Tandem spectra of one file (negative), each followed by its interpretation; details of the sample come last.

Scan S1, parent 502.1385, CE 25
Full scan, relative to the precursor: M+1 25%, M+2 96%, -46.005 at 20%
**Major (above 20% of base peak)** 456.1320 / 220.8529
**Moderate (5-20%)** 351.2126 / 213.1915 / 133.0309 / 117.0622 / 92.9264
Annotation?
Unknown. tR 1186 s.

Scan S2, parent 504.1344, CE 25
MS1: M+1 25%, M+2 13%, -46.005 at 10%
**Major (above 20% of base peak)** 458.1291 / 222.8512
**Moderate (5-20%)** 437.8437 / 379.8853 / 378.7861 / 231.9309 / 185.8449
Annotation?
Unassigned. tR 1186 s.

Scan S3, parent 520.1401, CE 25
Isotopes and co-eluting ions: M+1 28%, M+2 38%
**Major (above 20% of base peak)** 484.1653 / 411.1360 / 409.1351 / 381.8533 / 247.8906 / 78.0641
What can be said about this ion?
No annotation. tR 1191 s.

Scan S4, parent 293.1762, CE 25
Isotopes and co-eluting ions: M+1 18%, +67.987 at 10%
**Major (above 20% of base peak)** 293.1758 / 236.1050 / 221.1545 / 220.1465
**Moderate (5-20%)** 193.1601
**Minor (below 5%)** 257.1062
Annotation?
The ion is C17H25O4-. tR 1193 s.
Fragment ions: 293.1758 = C17H25O4- (precursor); 236.1050 = C13H16O4-•; 221.1545 = C14H21O2- (C3H4O2 lost); 220.1465 = C14H20O2-•; 193.1601 = C13H21O-

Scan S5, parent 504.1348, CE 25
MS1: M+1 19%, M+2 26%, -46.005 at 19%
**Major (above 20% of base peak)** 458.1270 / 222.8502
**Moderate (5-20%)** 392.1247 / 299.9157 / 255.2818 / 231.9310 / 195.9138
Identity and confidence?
No confident match or formula. tR 1194 s.

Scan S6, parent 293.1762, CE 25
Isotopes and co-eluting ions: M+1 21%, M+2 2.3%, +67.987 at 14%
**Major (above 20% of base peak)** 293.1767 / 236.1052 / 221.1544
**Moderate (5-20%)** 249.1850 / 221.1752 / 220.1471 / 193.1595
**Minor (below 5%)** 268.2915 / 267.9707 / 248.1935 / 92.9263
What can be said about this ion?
The ion is C17H25O4-. tR 1201 s.
Fragment ions: 293.1767 = C17H25O4- (precursor); 249.1850 = C16H25O2- (CO2 lost); 236.1052 = C13H16O4-•; 221.1544 = C14H21O2- (C3H4O2 lost); 220.1471 = C14H20O2-•; 193.1595 = C13H21O-

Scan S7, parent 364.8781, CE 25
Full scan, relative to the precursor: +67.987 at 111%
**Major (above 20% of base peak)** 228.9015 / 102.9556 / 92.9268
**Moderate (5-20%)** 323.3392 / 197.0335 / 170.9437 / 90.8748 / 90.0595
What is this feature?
No confident match or formula. tR 1205 s.

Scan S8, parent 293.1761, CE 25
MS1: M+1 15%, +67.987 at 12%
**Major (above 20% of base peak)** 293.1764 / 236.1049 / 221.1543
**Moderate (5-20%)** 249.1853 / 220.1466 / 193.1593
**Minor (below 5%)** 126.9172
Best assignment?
The ion is C17H25O4-. tR 1207 s.
Fragment ions: 293.1764 = C17H25O4- (precursor); 249.1853 = C16H25O2- (CO2 lost); 236.1049 = C13H16O4-•; 221.1543 = C14H21O2- (C3H4O2 lost); 220.1466 = C14H20O2-•; 193.1593 = C13H21O-

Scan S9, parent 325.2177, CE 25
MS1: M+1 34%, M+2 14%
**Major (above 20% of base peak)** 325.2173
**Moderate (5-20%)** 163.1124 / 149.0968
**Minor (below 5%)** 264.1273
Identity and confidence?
C22H29O2-; most likely C22H30O2 as [M-H]-. No structure assigned. tR 1212 s.
Ranked candidates for C22H30O2 [M-H]-: Cc1cc(Cc2cc(C)cc(C(C)(C)C)c2O)c(O)c(C(C)C)c1 11%; CC(C)(C)c1ccc(O)c(CCc2cc(C(C)(C)C)ccc2O)c1 4%; Cc1cc(Cc2cccc(C(C)(C)C)c2O)c(O)c(C(C)(C)C)c1 4%; none of these 81%
Fragment ions: 325.2173 = C22H29O2- (precursor); 163.1124 = C11H15O-; 149.0968 = C10H13O-

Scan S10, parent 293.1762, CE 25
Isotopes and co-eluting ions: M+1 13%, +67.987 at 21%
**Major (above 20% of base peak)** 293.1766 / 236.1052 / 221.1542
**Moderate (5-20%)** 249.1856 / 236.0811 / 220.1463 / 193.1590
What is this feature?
The ion is C17H25O4-. tR 1215 s.
Fragment ions: 293.1766 = C17H25O4- (precursor); 249.1856 = C16H25O2- (CO2 lost); 236.1052 = C13H16O4-•; 221.1542 = C14H21O2- (C3H4O2 lost); 220.1463 = C14H20O2-•; 193.1590 = C13H21O-

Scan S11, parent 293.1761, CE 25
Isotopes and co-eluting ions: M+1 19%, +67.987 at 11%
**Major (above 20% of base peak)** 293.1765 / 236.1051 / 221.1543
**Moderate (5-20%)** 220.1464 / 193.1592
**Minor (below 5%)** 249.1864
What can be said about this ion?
The ion is C17H25O4-. tR 1222 s.
Fragment ions: 293.1765 = C17H25O4- (precursor); 249.1864 = C16H25O2- (CO2 lost); 236.1051 = C13H16O4-•; 221.1543 = C14H21O2- (C3H4O2 lost); 220.1464 = C14H20O2-•; 193.1592 = C13H21O-

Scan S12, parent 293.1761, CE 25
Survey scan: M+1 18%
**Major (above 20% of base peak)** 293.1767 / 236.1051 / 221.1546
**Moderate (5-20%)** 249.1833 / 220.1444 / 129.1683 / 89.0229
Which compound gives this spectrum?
C17H25O4-; most likely C17H26O4 as [M-H]-. No structure assigned. tR 1228 s.
Ranked candidates for C17H26O4 [M-H]-: CC(C)(C)C1=CC(O)(CCC(=O)O)C=C(C(C)(C)C)C1=O 36%; CCOC(=O)C1=CC(O)(C(C)(C)C)C(=O)C(C(C)(C)C)=C1 4%; (3,5-ditert-butyl-4-hydroxyphenyl) 3-hydroxypropanoate, CC(C)(C)c1cc(OC(=O)CCO)cc(C(C)(C)C)c1O 4%; none of these 56%
Fragment ions: 293.1767 = C17H25O4- (precursor); 236.1051 = C13H16O4-•; 221.1546 = C14H21O2- (C3H4O2 lost)

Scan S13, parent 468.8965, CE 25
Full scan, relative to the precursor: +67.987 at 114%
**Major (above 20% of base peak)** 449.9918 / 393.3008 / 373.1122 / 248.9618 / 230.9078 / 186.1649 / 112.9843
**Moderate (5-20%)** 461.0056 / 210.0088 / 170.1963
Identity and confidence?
No confident match or formula. tR 1233 s.

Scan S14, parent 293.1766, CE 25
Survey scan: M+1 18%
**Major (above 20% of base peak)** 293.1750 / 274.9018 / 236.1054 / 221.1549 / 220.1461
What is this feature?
C17H25O4-; most likely C17H26O4 as [M-H]-. No structure assigned. tR 1256 s.
Ranked candidates for C17H26O4 [M-H]-: CC(C)(C)C1=CC(O)(CCC(=O)O)C=C(C(C)(C)C)C1=O 36%; CCOC(=O)C1=CC(O)(C(C)(C)C)C(=O)C(C(C)(C)C)=C1 4%; (3,5-ditert-butyl-4-hydroxyphenyl) 3-hydroxypropanoate, CC(C)(C)c1cc(OC(=O)CCO)cc(C(C)(C)C)c1O 4%; none of these 56%
Fragment ions: 293.1750 = C17H25O4- (precursor); 236.1054 = C13H16O4-•; 221.1549 = C14H21O2- (C3H4O2 lost); 220.1461 = C14H20O2-•

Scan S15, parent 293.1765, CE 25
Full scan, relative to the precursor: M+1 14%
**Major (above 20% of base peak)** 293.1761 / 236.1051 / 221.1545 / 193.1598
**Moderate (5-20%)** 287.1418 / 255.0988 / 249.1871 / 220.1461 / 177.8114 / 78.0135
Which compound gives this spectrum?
C17H25O4-; most likely C17H26O4 as [M-H]-. No structure assigned. tR 1269 s.
Ranked candidates for C17H26O4 [M-H]-: CC(C)(C)C1=CC(O)(CCC(=O)O)C=C(C(C)(C)C)C1=O 35%; CCOC(=O)C1=CC(O)(C(C)(C)C)C(=O)C(C(C)(C)C)=C1 4%; (3,5-ditert-butyl-4-hydroxyphenyl) 3-hydroxypropanoate, CC(C)(C)c1cc(OC(=O)CCO)cc(C(C)(C)C)c1O 4%; none of these 57%
Fragment ions: 293.1761 = C17H25O4- (precursor); 236.1051 = C13H16O4-•; 221.1545 = C14H21O2- (C3H4O2 lost); 220.1461 = C14H20O2-•; 193.1598 = C13H21O-

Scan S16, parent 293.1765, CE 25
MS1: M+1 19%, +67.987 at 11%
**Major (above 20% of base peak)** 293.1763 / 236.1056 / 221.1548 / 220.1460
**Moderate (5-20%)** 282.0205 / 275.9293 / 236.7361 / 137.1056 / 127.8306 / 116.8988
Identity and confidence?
C17H25O4-; most likely C17H26O4 as [M-H]-. No structure assigned. tR 1275 s.
Ranked candidates for C17H26O4 [M-H]-: CC(C)(C)C1=CC(O)(CCC(=O)O)C=C(C(C)(C)C)C1=O 35%; CCOC(=O)C1=CC(O)(C(C)(C)C)C(=O)C(C(C)(C)C)=C1 4%; (3,5-ditert-butyl-4-hydroxyphenyl) 3-hydroxypropanoate, CC(C)(C)c1cc(OC(=O)CCO)cc(C(C)(C)C)c1O 4%; none of these 57%
Fragment ions: 293.1763 = C17H25O4- (precursor); 236.1056 = C13H16O4-•; 221.1548 = C14H21O2- (C3H4O2 lost); 220.1460 = C14H20O2-•

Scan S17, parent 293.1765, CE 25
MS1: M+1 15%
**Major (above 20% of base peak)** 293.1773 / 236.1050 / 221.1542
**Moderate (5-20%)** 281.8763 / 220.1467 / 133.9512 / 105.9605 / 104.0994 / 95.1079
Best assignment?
C17H25O4-; most likely C17H26O4 as [M-H]-. No structure assigned. tR 1288 s.
Ranked candidates for C17H26O4 [M-H]-: CC(C)(C)C1=CC(O)(CCC(=O)O)C=C(C(C)(C)C)C1=O 36%; CCOC(=O)C1=CC(O)(C(C)(C)C)C(=O)C(C(C)(C)C)=C1 4%; (3,5-ditert-butyl-4-hydroxyphenyl) 3-hydroxypropanoate, CC(C)(C)c1cc(OC(=O)CCO)cc(C(C)(C)C)c1O 4%; none of these 56%
Fragment ions: 293.1773 = C17H25O4- (precursor); 236.1050 = C13H16O4-•; 221.1542 = C14H21O2- (C3H4O2 lost); 220.1467 = C14H20O2-•

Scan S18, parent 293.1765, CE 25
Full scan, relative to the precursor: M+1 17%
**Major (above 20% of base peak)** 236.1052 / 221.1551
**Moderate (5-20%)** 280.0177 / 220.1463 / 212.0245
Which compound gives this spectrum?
C17H25O4-; most likely C17H26O4 as [M-H]-. No structure assigned. tR 1295 s.
Ranked candidates for C17H26O4 [M-H]-: CC(C)(C)C1=CC(O)(CCC(=O)O)C=C(C(C)(C)C)C1=O 37%; CCOC(=O)C1=CC(O)(C(C)(C)C)C(=O)C(C(C)(C)C)=C1 4%; (3,5-ditert-butyl-4-hydroxyphenyl) 3-hydroxypropanoate, CC(C)(C)c1cc(OC(=O)CCO)cc(C(C)(C)C)c1O 4%; none of these 55%
Fragment ions: 236.1052 = C13H16O4-•; 221.1551 = C14H21O2- (C3H4O2 lost); 220.1463 = C14H20O2-•

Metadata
Species: Homo sapiens
Instrument: Thermo Q Exactive Orbitrap
Run details: blank injection
Medium: DMEM with 10% fetal bovine serum
Genotype: control shRNA (shNC)
Strain: RCC4
Material: renal cancer cells
Extract: methanol-chloroform lipid extraction
Method: negative ion mode
Dataset: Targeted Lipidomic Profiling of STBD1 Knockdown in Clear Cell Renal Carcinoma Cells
